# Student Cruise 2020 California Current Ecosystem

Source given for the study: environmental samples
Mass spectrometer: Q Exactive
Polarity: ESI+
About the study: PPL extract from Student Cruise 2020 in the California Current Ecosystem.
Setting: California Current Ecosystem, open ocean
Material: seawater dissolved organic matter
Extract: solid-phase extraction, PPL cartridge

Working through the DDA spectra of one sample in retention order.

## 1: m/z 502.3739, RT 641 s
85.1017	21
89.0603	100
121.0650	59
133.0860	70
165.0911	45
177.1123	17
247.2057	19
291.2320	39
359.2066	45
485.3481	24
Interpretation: The ion is C27H52NO7+. Class: Benzene and substituted derivatives.
Peak assignments: 485.3481 = C27H49O7+ loss of NH3; 359.2066 = C18H31O7+; 247.2057 = C17H27O+; 165.0911 = C10H13O2+; 121.0650 = C8H9O+; 85.1017 = C6H13+

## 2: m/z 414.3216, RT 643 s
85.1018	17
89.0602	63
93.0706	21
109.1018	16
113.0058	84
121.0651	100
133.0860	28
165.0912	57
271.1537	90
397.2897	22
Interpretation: Likely formula C23H40O5 ([M+NH4]+, ion C23H44NO5+).
Peak assignments: 165.0912 = C10H13O2+; 121.0651 = C8H9O+; 109.1018 = C8H13+; 93.0706 = C7H9+; 85.1018 = C6H13+

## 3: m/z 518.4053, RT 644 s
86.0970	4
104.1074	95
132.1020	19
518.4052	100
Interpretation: The ion is C28H56NO7+.
Peak assignments: 518.4052 = precursor; 132.1020 = C6H14NO2+; 104.1074 = C5H14NO+

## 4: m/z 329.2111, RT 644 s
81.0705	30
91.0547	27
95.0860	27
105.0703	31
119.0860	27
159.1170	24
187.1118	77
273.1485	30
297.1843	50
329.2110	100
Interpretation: The ion is C21H29O3+.
Peak assignments: 329.2110 = precursor; 273.1485 = C17H21O3+ loss of C4H8; 187.1118 = C13H15O+; 159.1170 = C12H15+; 119.0860 = C9H11+; 105.0703 = C8H9+; 95.0860 = C7H11+; 91.0547 = C7H7+; 81.0705 = C6H9+

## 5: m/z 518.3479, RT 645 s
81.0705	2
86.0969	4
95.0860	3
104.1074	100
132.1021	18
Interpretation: Best ion formula, uncertain: C30H48NO6+.
Peak assignments: 132.1021 = C6H14NO2+; 104.1074 = C5H14NO+; 86.0969 = C5H12N+

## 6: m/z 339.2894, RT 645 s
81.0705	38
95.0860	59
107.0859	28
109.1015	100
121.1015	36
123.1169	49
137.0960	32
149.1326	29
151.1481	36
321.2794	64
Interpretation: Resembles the [M+H]+ spectrum of FA 20:2 (m/z 309.2788); the precursor differs by +CH2O. So [M+H]+ of C21H38O3. The link is tentative.
Peak assignments: 321.2794 = C21H37O2+ loss of H2O; 151.1481 = C11H19+; 149.1326 = C11H17+; 137.0960 = C9H13O+; 123.1169 = C9H15+; 121.1015 = C9H13+; 109.1015 = C8H13+; 107.0859 = C8H11+; 95.0860 = C7H11+; 81.0705 = C6H9+

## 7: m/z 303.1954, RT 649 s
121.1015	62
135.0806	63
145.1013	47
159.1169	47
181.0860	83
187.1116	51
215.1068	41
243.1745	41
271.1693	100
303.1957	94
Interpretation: The ion is C19H27O3+.
Peak assignments: 303.1957 = precursor; 271.1693 = C18H23O2+ loss of CH4O; 243.1745 = C17H23O+ loss of C2H4O2; 215.1068 = C14H15O2+ loss of C5H12O; 187.1116 = C13H15O+; 181.0860 = C10H13O3+; 159.1169 = C12H15+; 145.1013 = C11H13+; 135.0806 = C9H11O+; 121.1015 = C9H13+

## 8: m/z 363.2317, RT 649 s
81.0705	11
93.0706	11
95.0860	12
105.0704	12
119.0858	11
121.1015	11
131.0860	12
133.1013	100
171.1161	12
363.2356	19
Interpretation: The ion is C25H31O2+.
Candidates for C25H30O2 [M+H]+, with the chance of each: CC(C=O)=CC=CC(C)=CC=CC=C(C)C=CC=C(C)C=CC=C(C)C=O (12%); none of these (88%)
Peak assignments: 363.2356 = precursor; 133.1013 = C10H13+; 131.0860 = C10H11+; 121.1015 = C9H13+; 119.0858 = C9H11+; 105.0704 = C8H9+; 95.0860 = C7H11+; 93.0706 = C7H9+; 81.0705 = C6H9+

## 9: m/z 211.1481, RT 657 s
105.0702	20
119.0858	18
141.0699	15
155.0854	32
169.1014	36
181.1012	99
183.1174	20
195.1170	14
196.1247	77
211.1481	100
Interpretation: The ion is C16H19+.
Peak assignments: 211.1481 = precursor; 196.1247 = C15H16+•; 195.1170 = C15H15+ loss of CH4; 183.1174 = C14H15+ loss of C2H4; 181.1012 = C14H13+ loss of C2H6; 169.1014 = C13H13+ loss of C3H6; 155.0854 = C12H11+ loss of C4H8; 141.0699 = C11H9+ loss of C5H10; 119.0858 = C9H11+ loss of C7H8; 105.0702 = C8H9+

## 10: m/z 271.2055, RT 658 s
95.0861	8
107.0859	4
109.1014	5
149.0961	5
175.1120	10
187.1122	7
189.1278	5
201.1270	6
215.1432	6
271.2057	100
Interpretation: The ion is C19H27O+.
Peak assignments: 271.2057 = precursor; 215.1432 = C15H19O+ loss of C4H8; 201.1270 = C14H17O+ loss of C5H10; 189.1278 = C13H17O+ loss of C6H10; 187.1122 = C13H15O+ loss of C6H12; 175.1120 = C12H15O+ loss of C7H12; 149.0961 = C10H13O+; 109.1014 = C8H13+; 107.0859 = C8H11+; 95.0861 = C7H11+

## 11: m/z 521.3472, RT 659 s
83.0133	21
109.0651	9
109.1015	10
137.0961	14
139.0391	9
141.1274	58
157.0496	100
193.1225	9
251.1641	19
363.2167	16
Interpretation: The ion is C30H49O7+.
Peak assignments: 363.2167 = C21H31O5+; 251.1641 = C15H23O3+; 193.1225 = C12H17O2+; 157.0496 = C7H9O4+; 141.1274 = C9H17O+; 139.0391 = C7H7O3+; 137.0961 = C9H13O+; 109.1015 = C8H13+; 109.0651 = C7H9O+; 83.0133 = C4H3O2+

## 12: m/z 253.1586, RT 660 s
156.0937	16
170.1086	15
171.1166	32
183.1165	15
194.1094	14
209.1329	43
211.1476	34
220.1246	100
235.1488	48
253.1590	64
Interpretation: The ion is C18H21O+.
Peak assignments: 253.1590 = precursor; 235.1488 = C18H19+ loss of H2O; 220.1246 = C17H16+•; 209.1329 = C16H17+ loss of C2H4O; 194.1094 = C15H14+•; 183.1165 = C14H15+ loss of C4H6O; 171.1166 = C13H15+ loss of C5H6O; 170.1086 = C13H14+•; 156.0937 = C12H12+•

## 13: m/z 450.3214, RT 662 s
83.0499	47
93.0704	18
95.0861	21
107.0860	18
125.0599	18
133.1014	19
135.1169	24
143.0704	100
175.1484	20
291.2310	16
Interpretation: Likely formula C26H40O5 ([M+NH4]+, ion C26H44NO5+).
Peak assignments: 175.1484 = C13H19+; 143.0704 = C7H11O3+; 135.1169 = C10H15+; 133.1014 = C10H13+; 125.0599 = C7H9O2+; 107.0860 = C8H11+; 95.0861 = C7H11+; 93.0704 = C7H9+; 83.0499 = C5H7O+

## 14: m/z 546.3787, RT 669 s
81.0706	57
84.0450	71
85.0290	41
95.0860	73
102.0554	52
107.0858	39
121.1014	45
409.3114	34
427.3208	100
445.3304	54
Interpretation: The ion is C32H52NO6+.
Peak assignments: 427.3208 = C28H43O3+; 409.3114 = C28H41O2+; 121.1014 = C9H13+; 107.0858 = C8H11+; 102.0554 = C4H8NO2+; 95.0860 = C7H11+; 85.0290 = C4H5O2+; 84.0450 = C4H6NO+; 81.0706 = C6H9+

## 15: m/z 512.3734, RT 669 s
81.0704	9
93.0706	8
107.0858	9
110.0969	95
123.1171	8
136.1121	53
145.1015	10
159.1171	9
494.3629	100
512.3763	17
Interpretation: The ion is C32H50NO4+.
Peak assignments: 512.3763 = precursor; 494.3629 = C32H48NO3+ loss of H2O; 159.1171 = C12H15+; 145.1015 = C11H13+; 136.1121 = C9H14N+; 123.1171 = C9H15+; 110.0969 = C7H12N+; 107.0858 = C8H11+; 93.0706 = C7H9+; 81.0704 = C6H9+

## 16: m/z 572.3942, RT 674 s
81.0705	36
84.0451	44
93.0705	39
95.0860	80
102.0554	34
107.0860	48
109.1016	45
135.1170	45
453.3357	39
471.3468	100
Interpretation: The ion is C34H54NO6+.
Peak assignments: 471.3468 = C30H47O4+; 135.1170 = C10H15+; 109.1016 = C8H13+; 107.0860 = C8H11+; 102.0554 = C4H8NO2+; 95.0860 = C7H11+; 93.0705 = C7H9+; 84.0451 = C4H6NO+; 81.0705 = C6H9+

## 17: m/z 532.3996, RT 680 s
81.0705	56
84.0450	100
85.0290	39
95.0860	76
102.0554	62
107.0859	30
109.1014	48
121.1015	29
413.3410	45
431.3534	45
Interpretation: The ion is C32H54NO5+.
Peak assignments: 431.3534 = C28H47O3+; 413.3410 = C28H45O2+; 121.1015 = C9H13+; 109.1014 = C8H13+; 107.0859 = C8H11+; 102.0554 = C4H8NO2+; 95.0860 = C7H11+; 85.0290 = C4H5O2+; 84.0450 = C4H6NO+; 81.0705 = C6H9+

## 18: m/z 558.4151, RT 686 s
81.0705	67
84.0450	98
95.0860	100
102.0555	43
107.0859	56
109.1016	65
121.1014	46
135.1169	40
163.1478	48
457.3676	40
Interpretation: The ion is C34H56NO5+.
Peak assignments: 457.3676 = C30H49O3+; 163.1478 = C12H19+; 135.1169 = C10H15+; 121.1014 = C9H13+; 109.1016 = C8H13+; 107.0859 = C8H11+; 102.0555 = C4H8NO2+; 95.0860 = C7H11+; 84.0450 = C4H6NO+; 81.0705 = C6H9+

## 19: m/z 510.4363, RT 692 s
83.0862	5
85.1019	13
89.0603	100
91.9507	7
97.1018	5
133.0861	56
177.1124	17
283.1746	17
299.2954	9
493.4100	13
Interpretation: Likely formula C27H56O7 ([M+NH4]+, ion C27H60NO7+). Class: Organooxygen compounds.
Candidates for C27H56O7 [M+NH4]+, with the chance of each: CCCCCCCCCCCCCCCOCCOCCOCCOCCOCCOCCO (50%); none of these (50%)
Peak assignments: 493.4100 = C27H57O7+ loss of NH3; 97.1018 = C7H13+; 85.1019 = C6H13+; 83.0862 = C6H11+

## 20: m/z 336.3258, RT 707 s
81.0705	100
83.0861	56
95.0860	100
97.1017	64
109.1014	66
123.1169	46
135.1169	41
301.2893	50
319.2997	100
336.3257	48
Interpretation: Likely formula C22H41NO ([M+H]+, ion C22H42NO+).
Peak assignments: 336.3257 = precursor; 319.2997 = C22H39O+ loss of NH3; 301.2893 = C22H37+ loss of H2O + NH3; 135.1169 = C10H15+; 123.1169 = C9H15+; 109.1014 = C8H13+; 97.1017 = C7H13+; 95.0860 = C7H11+; 83.0861 = C6H11+; 81.0705 = C6H9+

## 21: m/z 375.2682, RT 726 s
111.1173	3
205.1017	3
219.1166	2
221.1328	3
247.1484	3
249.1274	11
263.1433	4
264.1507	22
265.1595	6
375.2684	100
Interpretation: Best ion formula, uncertain: C27H35O+.
Peak assignments: 375.2684 = precursor; 265.1595 = C19H21O+; 264.1507 = C19H20O+•; 263.1433 = C19H19O+; 249.1274 = C18H17O+; 247.1484 = C19H19+; 221.1328 = C17H17+; 219.1166 = C17H15+; 205.1017 = C16H13+; 111.1173 = C8H15+
